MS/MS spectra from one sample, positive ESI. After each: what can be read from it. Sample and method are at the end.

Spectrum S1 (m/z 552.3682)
> 50 %: 552.3690 [C34H50NO5+ precursor]. 10–50 %: 80.0501 [C5H6N+], 82.0658 [C5H8N+], 97.0653 [C6H9O+], 174.1278 [C12H16N+], 534.3578 [C34H48NO4+ loss of H2O]. ≤ 10 %: 79.0548 [C6H7+], 81.0706 [C6H9+], 91.0547 [C7H7+], 93.0704 [C7H9+], 94.0657 [C6H8N+], 95.0859 [C7H11+], 105.0702 [C8H9+], 119.0859 [C9H11+], 129.0700 [C10H9+], 131.0856 [C10H11+], 132.0810 [C9H10N+], 133.0890, 145.1016, 146.0965 [C10H12N+], 149.0963 [C10H13O+], 157.1013 [C12H13+], 167.1069 [C10H15O2+], 172.1117 [C12H14N+], 173.0963 [C12H13O+], 188.1427, 191.1064 [C12H15O2+], 194.1175 [C11H16NO2+], 209.1179 [C12H17O3+], 211.1121 [C15H15O+], 288.1962 [C18H26NO2+], 327.1957 [C21H27O3+], 422.2686, 440.2795 [C27H38NO4+ loss of C7H12O], 480.3690, 516.3528.
Ion formula C34H50NO5+; adduct and structure open. Retention time: 637 s.

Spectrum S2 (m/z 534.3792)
> 50 %: 534.3791 [C31H52NO6+ precursor]. 10–50 %: 208.1696 [C13H22NO+], 516.3686 [C31H50NO5+ loss of H2O]. ≤ 10 %: 81.0705 [C6H9+], 84.0450 [C4H6NO+], 84.0814 [C5H10N+], 93.0703 [C7H9+], 95.0496 [C6H7O+], 95.0860 [C7H11+], 102.0554 [C4H8NO2+], 105.0703 [C8H9+], 107.0859 [C8H11+], 109.1015 [C8H13+], 112.0760 [C6H10NO+], 113.0964 [C7H13O+], 119.0859 [C9H11+], 121.1014, 131.0857 [C10H11+], 133.1012, 135.1168 [C10H15+], 141.0909 [C8H13O2+], 147.1168 [C11H15+], 149.1325 [C11H17+], 156.1021 [C8H14NO2+], 159.1169 [C12H15+], 161.1324 [C12H17+], 173.1325 [C13H17+], 186.1126 [C9H16NO3+], 190.1591 [C13H20N+], 235.1695 [C15H23O2+], 236.1648 [C14H22NO2+], 264.1958 [C16H26NO2+], 282.2062, 292.1909 [C17H26NO3+], 454.3540 [C26H48NO5+ loss of C5H4O], 498.3578.
Ion formula C31H52NO6+; adduct and structure open. Retention time: 629 s.

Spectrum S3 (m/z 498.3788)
> 50 %: 498.3795 [C28H52NO6+ precursor]. 10–50 %: 236.1493 [C10H22NO5+], 313.2735. ≤ 10 %: 79.0549 [C6H7+], 81.0705 [C6H9+], 83.0862 [C6H11+], 85.1019 [C6H13+], 86.0970, 88.0399 [C3H6NO2+], 91.0550 [C7H7+], 93.0703 [C7H9+], 95.0861 [C7H11+], 97.0653 [C6H9O+], 98.9846, 100.1126 [C6H14N+], 104.1074, 105.0704 [C8H9+], 105.1106, 106.0502 [C3H8NO3+], 107.0860 [C8H11+], 109.1015 [C8H13+], 119.0859 [C9H11+], 121.1012, 123.1170 [C9H15+], 133.1010, 144.1020 [C7H14NO2+], 149.0961 [C10H13O+], 155.0105, 184.0735, 185.0769, 186.0783, 326.2701 [C19H36NO3+ loss of C9H16O3], 393.2389, 426.3215 [C24H44NO5+ loss of C4H8O], 462.2991, 480.3734.
Level 3: LDGTS 18:2 | C28H51NO6 | [M+H]+. Double-bond position and branching are not determined. Retention time: 612 s.

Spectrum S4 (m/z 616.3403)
> 50 %: 616.3412 [C39H45F3NO2+ precursor]. 10–50 %: 80.0502, 82.0658 [C5H8N+], 97.0653 [C6H9O+], 170.0967 [C12H12N+], 206.0734 [C15H10O+•], 208.0889 [C15H12O+•], 566.3032 [C38H39F3N+ loss of CH6O2], 584.3126, 598.3297 [C39H43F3NO+ loss of H2O]. ≤ 10 %: 79.0549, 81.0705 [C6H9+], 91.0548, 93.0705, 94.0656, 95.0496, 95.0861 [C7H11+], 105.0706, 107.0861, 109.0650 [C7H9O+], 119.0860 [C9H11+], 121.1014, 129.0705, 131.0859 [C10H11+], 132.0810 [C9H10N+], 133.0892, 133.1005, 145.1017, 147.0807 [C10H11O+], 149.0964 [C10H13O+], 161.0965 [C11H13O+], 165.0912 [C10H13O2+], 168.0808 [C12H10N+], 194.1181 [C11H16NO2+], 211.1126, 518.3861.
Level 4: C39H44F3NO2 | [M+H]+. Retention time: 630 s.

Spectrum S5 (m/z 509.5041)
> 50 %: 254.2479 [C16H32NO+], 282.2792 [C18H36NO+]. 10–50 %: 226.2163 [C14H28NO+], 253.2639 [C16H33N2+], 271.2746 [C16H35N2O+], 281.2952 [C18H37N2+], 299.3057 [C18H39N2O+], 310.3106 [C20H40NO+ loss of C12H25NO], 509.5053 [C32H65N2O2+ precursor]. ≤ 10 %: 225.2329 [C14H29N2+], 243.2428, 309.3243, 327.3373 [C20H43N2O+ loss of C12H22O].
C32H65N2O2+; most likely C32H64N2O2 as [M+H]+. No structure assigned. Likely class: Fatty Acyls. Retention time: 728 s.
Structure candidates for C32H64N2O2 [M+H]+, most likely first: 0.50 N-[2-(tetradecanoylamino)ethyl]hexadecanamide, CCCCCCCCCCCCCCCC(=O)NCCNC(=O)CCCCCCCCCCCCC; 0.50 not listed

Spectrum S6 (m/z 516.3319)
> 50 %: 184.0732 [C9H12O4+•]. 10–50 %: 79.0548 [C6H7+], 81.0704 [C6H9+], 84.0449 [C4H6NO+], 85.0291 [C4H5O2+], 89.0603, 93.0706 [C7H9+], 95.0861 [C7H11+], 102.0557 [C4H8NO2+], 105.0704 [C8H9+], 107.0861 [C8H11+], 109.0654 [C7H9O+], 109.1017 [C8H13+], 119.0860 [C9H11+], 121.0654 [C8H9O+], 121.1018, 123.1171 [C9H15+], 131.0858 [C10H11+], 133.0654 [C9H9O+], 133.0861, 133.1018, 135.0809 [C9H11O+], 135.1169 [C10H15+], 145.1014, 147.0806 [C10H11O+], 147.1171 [C11H15+], 149.1330 [C11H17+], 157.1015 [C12H13+], 159.1171 [C12H15+], 161.1330 [C12H17+], 163.1118 [C11H15O+], 171.1173 [C13H15+], 173.1327 [C13H17+], 201.1284 [C14H17O+], 397.2745 [C26H37O3+ loss of C4H9NO3], 415.2839.
Formula only (level 4): ion C30H46NO6+; adduct uncertain. Retention time: 652 s.

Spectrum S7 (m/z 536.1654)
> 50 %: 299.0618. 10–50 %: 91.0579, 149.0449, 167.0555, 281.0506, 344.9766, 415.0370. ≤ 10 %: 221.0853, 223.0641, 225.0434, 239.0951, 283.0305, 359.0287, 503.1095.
No confident match or formula. Retention time: 708 s.

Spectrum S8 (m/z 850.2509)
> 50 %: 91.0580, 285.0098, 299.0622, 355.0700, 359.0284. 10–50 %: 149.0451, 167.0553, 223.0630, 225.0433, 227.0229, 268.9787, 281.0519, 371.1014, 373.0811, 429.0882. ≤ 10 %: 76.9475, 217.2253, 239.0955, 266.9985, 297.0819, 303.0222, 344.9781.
No confident match or formula. Retention time: 682 s.

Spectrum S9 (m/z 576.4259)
> 50 %: 84.0450 [C4H6NO+], 95.0861 [C7H11+], 102.0554 [C4H8NO2+], 145.1012, 159.1169 [C12H15+]. 10–50 %: 81.0705 [C6H9+], 83.0862 [C6H11+], 85.0290 [C4H5O2+], 93.0704 [C7H9+], 97.1016 [C7H13+], 105.0703 [C8H9+], 107.0859 [C8H11+], 109.1017 [C8H13+], 119.0858 [C9H11+], 121.0652 [C8H9O+], 121.1015, 123.1171 [C9H15+], 133.1013, 135.1170 [C10H15+], 147.1169 [C11H15+], 149.1325 [C11H17+], 157.1013 [C12H13+], 161.1326 [C12H17+], 171.1171 [C13H15+], 173.1325 [C13H17+], 175.1481 [C13H19+], 201.1277 [C14H17O+], 302.1749, 313.2730, 379.3364 [C28H43+ loss of C6H15NO6], 421.3462, 439.3575 [C30H47O2+ loss of C4H11NO4], 457.3670, 522.3949 [C34H52NO3+ loss of 3 H2O], 558.4158 [C34H56NO5+ loss of H2O], 576.4284 [C34H58NO6+ precursor].
Ion formula C34H58NO6+; adduct and structure open. Retention time: 636 s.

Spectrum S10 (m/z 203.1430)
> 50 %: 203.1432 [C14H19O+ precursor]. 10–50 %: 119.0858 [C9H11+ loss of C5H8O], 157.1014 [C12H13+ loss of C2H6O], 185.1326 [C14H17+ loss of H2O]. ≤ 10 %: 79.0548 [C6H7+ loss of C8H12O], 81.0704 [C6H9+ loss of C8H10O], 83.0860 [C6H11+ loss of C8H8O], 91.0547 [C7H7+ loss of C7H12O], 93.0705 [C7H9+ loss of C7H10O], 95.0497, 95.0859 [C7H11+ loss of C7H8O], 97.0651 [C6H9O+ loss of C8H10], 105.0702 [C8H9+ loss of C6H10O], 107.0861 [C8H11+ loss of C6H8O], 109.0652 [C7H9O+ loss of C7H10], 117.0700 [C9H9+ loss of C5H10O], 121.0647 [C8H9O+ loss of C6H10], 121.1015, 123.0807 [C8H11O+ loss of C6H8], 129.0701 [C10H9+ loss of C4H10O], 131.0854 [C10H11+ loss of C4H8O], 133.0647 [C9H9O+ loss of C5H10], 133.1014, 142.0779, 143.0858 [C11H11+ loss of C3H8O], 145.1013, 147.0808 [C10H11O+ loss of C4H8], 147.1171 [C11H15+ loss of C3H4O], 159.1171 [C12H15+ loss of C2H4O], 161.0961 [C11H13O+ loss of C3H6], 161.1325 [C12H17+ loss of C2H2O], 170.1095 [C13H14+•], 175.1119 [C12H15O+ loss of C2H4], 175.1481 [C13H19+ loss of CO], 185.0969, 188.1196.
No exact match. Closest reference: 8a-methyl-3,5-dimethylidene-dodecahydronaphtho[2,3-b]furan-2-one, C=C1C(=O)OC2CC3(C)CCCC(=C)C3CC12 ([M+H-H2O]+ 215.1430), shifted by -12.0000 (-C). Ion formula C14H19O+. Treat the relationship as a lead only. Retention time: 617 s.

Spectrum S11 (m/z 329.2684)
> 50 %: 81.0705 [C6H9+], 93.0704 [C7H9+], 95.0860 [C7H11+], 107.0859 [C8H11+], 121.1014, 135.1169 [C10H15+ loss of C9H22O4], 219.2108 [C16H27+ loss of C3H10O4], 237.2213 [C16H29O+ loss of C3H8O3], 311.2580. 10–50 %: 79.0549 [C6H7+], 83.0861 [C6H11+], 91.0546 [C7H7+], 95.0496 [C6H7O+], 97.0652 [C6H9O+], 97.1017 [C7H13+], 105.0700 [C8H9+], 109.1016 [C8H13+], 111.0804 [C7H11O+], 113.0601 [C6H9O2+], 119.0859 [C9H11+], 123.1171 [C9H15+], 131.0856 [C10H11+ loss of C9H26O4], 133.1015, 135.0807 [C9H11O+ loss of C10H26O3], 137.1325 [C10H17+ loss of C9H20O4], 145.1012, 149.1327 [C11H17+ loss of C8H20O4], 157.1012 [C12H13+ loss of C7H24O4], 163.0749, 163.1481 [C12H19+ loss of C7H18O4], 171.1171 [C13H15+ loss of C6H22O4], 175.0754, 269.1539, 311.1642, 311.2008, 311.3129.
Ion formula C19H37O4+; adduct and structure open. Likely class: Glycerolipids. Retention time: 613 s.

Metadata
Source given for the study: environmental samples
MS platform: Q Exactive
Preparation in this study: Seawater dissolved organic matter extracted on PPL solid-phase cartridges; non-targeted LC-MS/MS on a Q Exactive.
Extract: PPL solid-phase extraction
Material: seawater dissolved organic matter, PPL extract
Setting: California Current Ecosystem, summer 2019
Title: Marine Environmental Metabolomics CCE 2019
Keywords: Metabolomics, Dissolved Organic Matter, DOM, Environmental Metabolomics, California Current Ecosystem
